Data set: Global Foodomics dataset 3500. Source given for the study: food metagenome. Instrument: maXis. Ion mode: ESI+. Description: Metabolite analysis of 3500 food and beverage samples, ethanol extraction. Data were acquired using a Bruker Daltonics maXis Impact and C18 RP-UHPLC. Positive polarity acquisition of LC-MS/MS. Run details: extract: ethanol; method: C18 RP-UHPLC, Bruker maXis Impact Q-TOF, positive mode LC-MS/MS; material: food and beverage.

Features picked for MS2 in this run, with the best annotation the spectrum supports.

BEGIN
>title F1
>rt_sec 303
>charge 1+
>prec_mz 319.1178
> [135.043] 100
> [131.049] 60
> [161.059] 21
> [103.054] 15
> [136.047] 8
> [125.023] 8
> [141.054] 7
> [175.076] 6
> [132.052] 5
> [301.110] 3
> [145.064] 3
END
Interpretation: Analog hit: 7,8-dihydromethysticin | COC1=CC(=O)OC(CCc2ccc3c(c2)OCO3)C1 | [M+H]+ | delta +42.0106 | +C2H2O. That gives C17H18O6 ([M+H]+). The link is tentative.
Assigned peaks: 103.054 C8H7+ | 131.049 C9H7O+ | 135.043 C8H7O2+ | 145.064 C10H9O+ | 161.059 C10H9O2+

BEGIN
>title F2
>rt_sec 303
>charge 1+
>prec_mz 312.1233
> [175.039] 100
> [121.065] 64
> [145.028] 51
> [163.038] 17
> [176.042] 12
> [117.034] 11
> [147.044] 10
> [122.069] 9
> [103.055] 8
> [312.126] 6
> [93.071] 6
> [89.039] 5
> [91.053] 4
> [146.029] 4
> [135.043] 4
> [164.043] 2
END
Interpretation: Composition C18H18NO4+; not identified further. Class: Cinnamic acids and derivatives.
Assigned peaks: 89.039 C7H5+ | 91.053 C7H7+ | 103.055 C8H7+ | 117.034 C8H5O+ | 121.065 C8H9O+ | 145.028 C9H5O2+ | 147.044 C9H7O2+ | 163.038 C9H7O3+ | 175.039 C10H7O3+ | 312.126 C18H18NO4+ precursor

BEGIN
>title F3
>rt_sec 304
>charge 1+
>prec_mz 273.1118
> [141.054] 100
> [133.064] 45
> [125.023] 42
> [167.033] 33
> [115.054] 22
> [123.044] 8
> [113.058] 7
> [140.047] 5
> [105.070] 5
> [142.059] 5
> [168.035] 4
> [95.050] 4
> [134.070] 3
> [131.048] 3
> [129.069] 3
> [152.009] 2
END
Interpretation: Composition C16H17O4+; not identified further. Class: Kavalactones.
Assigned peaks: 105.070 C8H9+ | 115.054 C9H7+ | 123.044 C7H7O2+ | 125.023 C6H5O3+ | 133.064 C9H9O+ | 141.054 C7H9O3+ | 167.033 C8H7O4+

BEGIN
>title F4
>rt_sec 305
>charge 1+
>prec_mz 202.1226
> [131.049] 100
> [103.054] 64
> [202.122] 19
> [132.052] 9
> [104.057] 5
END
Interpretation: Composition C13H16NO+; not identified further. Class: Cinnamic acids and derivatives.
Assigned peaks: 103.054 C8H7+ loss of C5H9NO | 131.049 C9H7O+ loss of C4H9N | 202.122 C13H16NO+ precursor

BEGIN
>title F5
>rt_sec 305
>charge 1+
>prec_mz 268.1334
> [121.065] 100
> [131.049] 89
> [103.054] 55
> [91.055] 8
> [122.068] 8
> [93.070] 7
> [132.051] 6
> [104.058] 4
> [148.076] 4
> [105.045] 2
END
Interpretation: Composition C17H18NO2+; not identified further.
Assigned peaks: 91.055 C7H7+ | 93.070 C7H9+ | 103.054 C8H7+ | 121.065 C8H9O+ | 131.049 C9H7O+

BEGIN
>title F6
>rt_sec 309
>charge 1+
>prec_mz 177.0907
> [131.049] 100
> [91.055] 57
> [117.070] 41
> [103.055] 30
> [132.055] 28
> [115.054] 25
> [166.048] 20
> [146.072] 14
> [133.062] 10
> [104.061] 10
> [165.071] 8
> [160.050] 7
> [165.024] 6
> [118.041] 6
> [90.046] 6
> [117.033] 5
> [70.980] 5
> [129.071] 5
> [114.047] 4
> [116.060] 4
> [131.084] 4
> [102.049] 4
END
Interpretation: Composition C11H13O2+; not identified further. May be an in-source fragment.
Assigned peaks: 91.055 C7H7+ loss of C4H6O2 | 103.055 C8H7+ loss of C3H6O2 | 115.054 C9H7+ loss of C2H6O2 | 117.033 C8H5O+ loss of C3H8O | 117.070 C9H9+ loss of C2H4O2 | 131.049 C9H7O+ loss of C2H6O | 146.072 C10H10O+•

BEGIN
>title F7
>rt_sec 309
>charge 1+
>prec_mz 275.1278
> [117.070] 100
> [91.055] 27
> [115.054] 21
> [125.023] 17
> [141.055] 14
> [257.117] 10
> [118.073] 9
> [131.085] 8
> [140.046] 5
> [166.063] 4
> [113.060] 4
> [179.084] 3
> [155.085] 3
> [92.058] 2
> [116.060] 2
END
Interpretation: Composition C16H19O4+; not identified further.
Assigned peaks: 91.055 C7H7+ | 113.060 C6H9O2+ | 115.054 C9H7+ | 117.070 C9H9+ | 125.023 C6H5O3+ | 131.085 C10H11+ | 141.055 C7H9O3+ | 257.117 C16H17O3+ loss of H2O

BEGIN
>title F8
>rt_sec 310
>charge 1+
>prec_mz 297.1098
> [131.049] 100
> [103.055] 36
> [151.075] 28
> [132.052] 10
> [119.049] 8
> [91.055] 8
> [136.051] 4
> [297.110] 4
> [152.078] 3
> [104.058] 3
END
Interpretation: Ion C16H18NaO4+, likely [M+Na]+ of C16H18O4; structure open. This ion alone may not settle the call.
Assigned peaks: 103.055 C8H7+ | 119.049 C8H7O+ | 131.049 C9H7O+ | 151.075 C9H11O2+ | 297.110 C16H18NaO4+ precursor

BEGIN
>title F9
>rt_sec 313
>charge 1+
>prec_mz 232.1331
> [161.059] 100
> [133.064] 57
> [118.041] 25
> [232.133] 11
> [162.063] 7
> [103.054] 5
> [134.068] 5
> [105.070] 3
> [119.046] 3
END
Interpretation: Composition C14H18NO2+; not identified further. Class: Cinnamic acids and derivatives.
Assigned peaks: 103.054 C8H7+ | 118.041 C8H6O+• | 133.064 C9H9O+ loss of C5H9NO | 161.059 C10H9O2+ loss of C4H9N | 232.133 C14H18NO2+ precursor

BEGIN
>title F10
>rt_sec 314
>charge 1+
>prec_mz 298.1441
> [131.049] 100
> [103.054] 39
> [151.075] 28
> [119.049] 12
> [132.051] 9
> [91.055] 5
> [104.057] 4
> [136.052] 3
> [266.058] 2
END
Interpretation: Composition C18H20NO3+; not identified further.
Assigned peaks: 91.055 C7H7+ | 103.054 C8H7+ | 119.049 C8H7O+ | 131.049 C9H7O+ | 151.075 C9H11O2+

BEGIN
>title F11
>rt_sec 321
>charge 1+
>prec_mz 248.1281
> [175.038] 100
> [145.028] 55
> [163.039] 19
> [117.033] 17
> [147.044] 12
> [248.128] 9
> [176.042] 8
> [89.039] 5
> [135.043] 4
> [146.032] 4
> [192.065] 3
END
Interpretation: Composition C14H18NO3+; not identified further.
Assigned peaks: 89.039 C7H5+ | 117.033 C8H5O+ | 135.043 C8H7O2+ | 145.028 C9H5O2+ | 147.044 C9H7O2+ | 163.039 C9H7O3+ loss of C5H11N | 175.038 C10H7O3+ loss of C4H11N | 248.128 C14H18NO3+ precursor

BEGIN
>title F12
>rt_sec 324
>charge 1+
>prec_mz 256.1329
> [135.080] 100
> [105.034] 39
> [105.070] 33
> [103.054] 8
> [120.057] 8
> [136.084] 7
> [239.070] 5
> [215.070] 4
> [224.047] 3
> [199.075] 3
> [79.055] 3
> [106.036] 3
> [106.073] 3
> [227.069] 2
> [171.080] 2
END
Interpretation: Composition C16H18NO2+; not identified further. Class: Benzene and substituted derivatives.
Assigned peaks: 103.054 C8H7+ | 105.034 C7H5O+ | 105.070 C8H9+ | 135.080 C9H11O+

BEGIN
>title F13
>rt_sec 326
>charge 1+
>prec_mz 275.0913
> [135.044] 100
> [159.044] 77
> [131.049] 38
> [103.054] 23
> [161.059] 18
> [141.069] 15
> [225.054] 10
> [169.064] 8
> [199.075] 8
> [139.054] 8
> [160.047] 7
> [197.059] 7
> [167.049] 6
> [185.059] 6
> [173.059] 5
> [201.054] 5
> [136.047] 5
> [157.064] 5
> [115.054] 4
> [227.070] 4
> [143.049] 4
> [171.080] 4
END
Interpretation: Tentative: methysticin (C15H14O5, [M+H]+), COC1=CC(=O)OC(C=Cc2ccc3c(c2)OCO3)C1, or a close isomer.
Assigned peaks: 103.054 C8H7+ | 115.054 C9H7+ | 131.049 C9H7O+ | 135.044 C8H7O2+ | 139.054 C11H7+ | 141.069 C11H9+ | 143.049 C10H7O+ | 157.064 C11H9O+ | 159.044 C10H7O2+ | 167.049 C12H7O+ | 169.064 C12H9O+ | 171.080 C12H11O+ | 173.059 C11H9O2+ | 185.059 C12H9O2+ loss of C3H6O3 | 197.059 C13H9O2+ loss of C2H6O3 | 199.075 C13H11O2+ loss of C2H4O3 | 201.054 C12H9O3+ loss of C3H6O2 | 225.054 C14H9O3+ loss of CH6O2 | 227.070 C14H11O3+ loss of CH4O2

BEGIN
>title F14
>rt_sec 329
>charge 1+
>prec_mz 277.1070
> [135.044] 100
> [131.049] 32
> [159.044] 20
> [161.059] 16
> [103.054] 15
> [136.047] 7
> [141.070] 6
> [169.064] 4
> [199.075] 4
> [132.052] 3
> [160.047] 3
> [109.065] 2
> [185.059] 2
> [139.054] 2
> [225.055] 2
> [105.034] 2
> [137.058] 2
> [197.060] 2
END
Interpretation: Putatively 7,8-dihydromethysticin (C15H16O5, [M+H]+): COC1=CC(=O)OC(CCc2ccc3c(c2)OCO3)C1.
Assigned peaks: 103.054 C8H7+ | 105.034 C7H5O+ | 109.065 C7H9O+ | 131.049 C9H7O+ | 135.044 C8H7O2+ methylenedioxybenzyl or methoxybenzoyl | 141.070 C11H9+ | 159.044 C10H7O2+ | 161.059 C10H9O2+ | 169.064 C12H9O+ | 185.059 C12H9O2+ loss of C3H8O3 | 197.060 C13H9O2+ loss of C2H8O3 | 199.075 C13H11O2+ loss of C2H6O3

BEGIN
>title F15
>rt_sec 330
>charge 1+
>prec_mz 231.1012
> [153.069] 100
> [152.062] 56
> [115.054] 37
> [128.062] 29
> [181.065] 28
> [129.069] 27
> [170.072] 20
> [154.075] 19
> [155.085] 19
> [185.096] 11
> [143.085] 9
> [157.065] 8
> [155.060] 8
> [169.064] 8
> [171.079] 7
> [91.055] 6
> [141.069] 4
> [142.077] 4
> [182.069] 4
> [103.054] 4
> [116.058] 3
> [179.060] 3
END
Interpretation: Composition C14H15O3+; not identified further.
Assigned peaks: 91.055 C7H7+ | 115.054 C9H7+ | 128.062 C10H8+• | 129.069 C10H9+ | 141.069 C11H9+ loss of C3H6O3 | 143.085 C11H11+ loss of C3H4O3 | 152.062 C12H8+• | 153.069 C12H9+ loss of C2H6O3 | 155.085 C12H11+ loss of C2H4O3 | 157.065 C11H9O+ loss of C3H6O2 | 169.064 C12H9O+ loss of C2H6O2 | 170.072 C12H10O+• | 181.065 C13H9O+ loss of CH6O2 | 185.096 C13H13O+ loss of CH2O2

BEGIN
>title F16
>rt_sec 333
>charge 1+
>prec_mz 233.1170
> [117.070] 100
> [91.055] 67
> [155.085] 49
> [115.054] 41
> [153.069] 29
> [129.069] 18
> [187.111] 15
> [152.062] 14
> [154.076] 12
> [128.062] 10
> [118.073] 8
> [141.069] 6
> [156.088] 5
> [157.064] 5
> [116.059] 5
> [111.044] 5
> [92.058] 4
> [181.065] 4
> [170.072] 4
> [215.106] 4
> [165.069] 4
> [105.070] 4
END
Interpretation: Neutral formula C14H16O3 ([M+H]+); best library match Dihydrokavain, SMILES COC1=CC(=O)OC(CCc2ccccc2)C1. Stereochemistry is not determined.
Assigned peaks: 91.055 C7H7+ benzyl/tropylium | 105.070 C8H9+ from *CCc1ccccc1 | 111.044 C6H7O2+ | 115.054 C9H7+ | 117.070 C9H9+ | 128.062 C10H8+• | 129.069 C10H9+ | 141.069 C11H9+ loss of C3H8O3 | 152.062 C12H8+• | 153.069 C12H9+ loss of C2H8O3 | 155.085 C12H11+ loss of C2H6O3 | 157.064 C11H9O+ loss of C3H8O2 | 165.069 C13H9+ loss of CH8O3 | 187.111 C13H15O+ loss of CH2O2 | 215.106 C14H15O2+ loss of H2O

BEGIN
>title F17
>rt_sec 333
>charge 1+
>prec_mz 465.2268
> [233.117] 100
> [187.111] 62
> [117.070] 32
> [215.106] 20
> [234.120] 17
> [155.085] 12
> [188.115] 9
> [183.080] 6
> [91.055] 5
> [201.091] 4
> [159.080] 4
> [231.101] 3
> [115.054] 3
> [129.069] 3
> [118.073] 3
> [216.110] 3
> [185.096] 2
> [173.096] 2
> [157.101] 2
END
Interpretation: Composition C28H33O6+; not identified further.
Assigned peaks: 91.055 C7H7+ | 117.070 C9H9+ | 155.085 C12H11+ | 183.080 C13H11O+ | 187.111 C13H15O+ | 215.106 C14H15O2+ | 233.117 C14H17O3+

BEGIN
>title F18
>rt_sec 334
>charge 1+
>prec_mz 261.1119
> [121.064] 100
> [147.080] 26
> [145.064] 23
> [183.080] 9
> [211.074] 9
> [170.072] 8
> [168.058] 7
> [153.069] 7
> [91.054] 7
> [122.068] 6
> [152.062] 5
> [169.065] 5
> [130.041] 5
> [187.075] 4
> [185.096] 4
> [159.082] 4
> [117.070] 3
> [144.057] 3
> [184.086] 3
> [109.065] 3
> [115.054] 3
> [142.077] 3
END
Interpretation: Composition C15H17O4+; not identified further.
Assigned peaks: 91.054 C7H7+ | 121.064 C8H9O+ | 145.064 C10H9O+ | 147.080 C10H11O+ | 153.069 C12H9+ | 169.065 C12H9O+ loss of C3H8O3 | 183.080 C13H11O+ loss of C2H6O3 | 185.096 C13H13O+ loss of C2H4O3 | 187.075 C12H11O2+ loss of C3H6O2 | 211.074 C14H11O2+ loss of CH6O2

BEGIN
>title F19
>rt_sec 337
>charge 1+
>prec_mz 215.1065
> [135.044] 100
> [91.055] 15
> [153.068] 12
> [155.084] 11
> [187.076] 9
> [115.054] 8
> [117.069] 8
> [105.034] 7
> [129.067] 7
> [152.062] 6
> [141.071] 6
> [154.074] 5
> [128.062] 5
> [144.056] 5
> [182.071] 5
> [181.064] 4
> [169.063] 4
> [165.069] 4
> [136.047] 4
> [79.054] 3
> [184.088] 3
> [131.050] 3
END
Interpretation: Composition C14H15O2+; not identified further.
Assigned peaks: 91.055 C7H7+ | 105.034 C7H5O+ | 115.054 C9H7+ | 117.069 C9H9+ loss of C5H6O2 | 135.044 C8H7O2+ loss of C6H8 | 181.064 C13H9O+ loss of CH6O

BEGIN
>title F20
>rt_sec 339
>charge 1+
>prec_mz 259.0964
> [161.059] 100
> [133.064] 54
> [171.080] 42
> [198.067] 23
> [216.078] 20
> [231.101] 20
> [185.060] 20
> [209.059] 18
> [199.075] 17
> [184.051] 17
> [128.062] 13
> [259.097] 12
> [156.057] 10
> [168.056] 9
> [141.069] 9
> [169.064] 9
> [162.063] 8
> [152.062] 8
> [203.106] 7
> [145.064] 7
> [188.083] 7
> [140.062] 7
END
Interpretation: Putatively Yangonin (C15H14O4, [M+H]+): COc1ccc(C=Cc2cc(OC)cc(=O)o2)cc1.
Assigned peaks: 128.062 C10H8+• | 133.064 C9H9O+ from *C=Cc1ccc(OC)cc1 | 141.069 C11H9+ | 145.064 C10H9O+ | 156.057 C11H8O+• | 161.059 C10H9O2+ loss of C5H6O2 | 169.064 C12H9O+ loss of C3H6O3 | 171.080 C12H11O+ loss of C3H4O3 | 184.051 C12H8O2+• | 185.060 C12H9O2+ loss of C3H6O2 | 198.067 C13H10O2+• | 199.075 C13H11O2+ loss of C2H4O2 | 203.106 C13H15O2+ loss of C2O2 | 209.059 C14H9O2+ loss of CH6O2 | 216.078 C13H12O3+• | 231.101 C14H15O3+ loss of CO | 259.097 C15H15O4+ precursor

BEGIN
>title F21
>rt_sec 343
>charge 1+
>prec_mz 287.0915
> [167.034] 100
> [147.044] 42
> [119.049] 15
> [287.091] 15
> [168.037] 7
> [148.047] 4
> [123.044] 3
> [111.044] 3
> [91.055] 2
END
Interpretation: Neutral formula C16H14O5 ([M+H]+); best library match Sakuranetin, SMILES COc1cc(O)c2c(c1)OC(c1ccc(O)cc1)CC2=O.
Assigned peaks: 111.044 C6H7O2+ | 119.049 C8H7O+ | 123.044 C7H7O2+ | 147.044 C9H7O2+ | 167.034 C8H7O4+ | 287.091 C16H15O5+ precursor

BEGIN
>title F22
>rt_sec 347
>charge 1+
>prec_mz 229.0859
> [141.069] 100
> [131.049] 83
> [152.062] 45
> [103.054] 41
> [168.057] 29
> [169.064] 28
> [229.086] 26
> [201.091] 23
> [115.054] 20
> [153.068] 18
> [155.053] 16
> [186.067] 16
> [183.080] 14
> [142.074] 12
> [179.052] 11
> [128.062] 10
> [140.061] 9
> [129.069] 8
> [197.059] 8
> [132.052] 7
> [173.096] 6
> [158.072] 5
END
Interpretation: Ion C14H13O3+, likely [M+H]+ of C14H12O3; structure open.
Assigned peaks: 103.054 C8H7+ | 115.054 C9H7+ | 129.069 C10H9+ | 131.049 C9H7O+ loss of C5H6O2 | 141.069 C11H9+ loss of C3H4O3 | 152.062 C12H8+• | 168.057 C12H8O+• | 169.064 C12H9O+ loss of C2H4O2 | 173.096 C12H13O+ loss of C2O2 | 183.080 C13H11O+ loss of CH2O2 | 186.067 C12H10O2+• | 197.059 C13H9O2+ loss of CH4O | 201.091 C13H13O2+ loss of CO | 229.086 C14H13O3+ precursor

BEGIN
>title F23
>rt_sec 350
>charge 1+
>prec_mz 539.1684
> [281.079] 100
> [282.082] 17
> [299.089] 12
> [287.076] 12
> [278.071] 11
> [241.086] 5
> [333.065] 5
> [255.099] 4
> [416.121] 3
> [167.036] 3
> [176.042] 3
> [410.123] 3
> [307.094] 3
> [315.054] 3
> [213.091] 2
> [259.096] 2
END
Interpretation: Composition C30H28NaO8+; not identified further.
Assigned peaks: 255.099 C14H16NaO3+ | 281.079 C15H14NaO4+ | 287.076 C12H15O8+ | 299.089 C15H16NaO5+

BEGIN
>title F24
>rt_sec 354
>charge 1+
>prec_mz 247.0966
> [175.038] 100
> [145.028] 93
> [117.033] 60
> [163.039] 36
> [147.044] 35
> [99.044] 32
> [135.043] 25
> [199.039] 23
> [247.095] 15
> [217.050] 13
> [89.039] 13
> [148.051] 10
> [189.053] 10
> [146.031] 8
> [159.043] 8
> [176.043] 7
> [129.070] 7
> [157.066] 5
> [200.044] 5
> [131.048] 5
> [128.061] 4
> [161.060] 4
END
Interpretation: Ion C14H15O4+, likely [M+H]+ of C14H14O4; structure open.
Assigned peaks: 89.039 C7H5+ | 99.044 C5H7O2+ | 117.033 C8H5O+ | 129.070 C10H9+ | 131.048 C9H7O+ | 145.028 C9H5O2+ | 147.044 C9H7O2+ | 159.043 C10H7O2+ loss of C4H8O2 | 163.039 C9H7O3+ loss of C5H8O | 175.038 C10H7O3+ loss of C4H8O | 199.039 C12H7O3+ loss of C2H8O | 217.050 C12H9O4+ loss of C2H6 | 247.095 C14H15O4+ precursor
Structure candidates for C14H14O4 [M+H]+, most likely first: COC(C)=CC(=O)C=Cc1ccc2c(c1)OCO2 (in silico) 0.10 | not listed 0.90

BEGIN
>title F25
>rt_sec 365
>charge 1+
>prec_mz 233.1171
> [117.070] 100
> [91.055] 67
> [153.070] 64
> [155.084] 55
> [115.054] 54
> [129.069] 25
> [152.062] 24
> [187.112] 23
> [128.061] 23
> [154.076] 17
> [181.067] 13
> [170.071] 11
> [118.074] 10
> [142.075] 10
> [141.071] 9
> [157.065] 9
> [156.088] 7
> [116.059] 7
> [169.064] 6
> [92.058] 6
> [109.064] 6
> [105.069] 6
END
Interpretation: [M+H]+ of Dihydrokavain (C14H16O3); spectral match. O1C(=O)C=C(OC)CC1CCc1ccccc1.
Assigned peaks: 91.055 C7H7+ benzyl/tropylium | 109.064 C7H9O+ | 115.054 C9H7+ | 117.070 C9H9+ | 128.061 C10H8+• | 129.069 C10H9+ | 152.062 C12H8+• | 153.070 C12H9+ loss of C2H8O3 | 155.084 C12H11+ loss of C2H6O3 | 157.065 C11H9O+ loss of C3H8O2 | 187.112 C13H15O+ loss of CH2O2
